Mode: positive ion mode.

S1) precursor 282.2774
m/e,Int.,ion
81.0716,51,C6H9+
83.0865,154,C6H11+
85.1036,40,
95.0864,142,C7H11+
97.0656,81,C6H9O+
97.1015,176,C7H13+
100.0757,83,C5H10NO+
107.0854,56,C8H11+
109.1014,81,C8H13+
111.0805,93,C7H11O+
111.1170,130,C8H15+
114.0919,105,C6H12NO+
121.1008,72,C9H13+
123.1174,51,C9H15+
125.0965,43,C8H13O+
125.1315,43,C9H17+
128.1063,113,C7H14NO+
135.1157,123,C10H15+
137.1320,47,C10H17+
139.1108,42,C9H15O+
142.1216,74,C8H16NO+
149.1314,128,C11H17+
151.1491,41,C11H19+
153.1267,49,C10H17O+
156.1385,45,C9H18NO+
163.1484,76,
167.1421,44,C11H19O+
170.1546,55,C10H20NO+
177.1637,75,
191.1762,36,
212.2000,48,C13H26NO+ (C5H10 lost)
247.2398,294,C18H31+ (H2O + NH3 lost)
248.2444,71,
265.2510,272,C18H33O+ (NH3 lost)
266.2554,39,
282.2773,1000,precursor
Result: Composition C18H36NO+; not identified further. Class: Fatty Acyls. Observed at 449 s.

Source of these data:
Source: Euphorbia milii
Instrument: Maxis II q-TOF
Preparation in this study: Plant extracts analysed on a Maxis II q-TOF with MS2 acquisition; solvent blanks and pooled QC injections interspersed.
Sample metadata: material: stem
Study: Various plant parts
MassIVE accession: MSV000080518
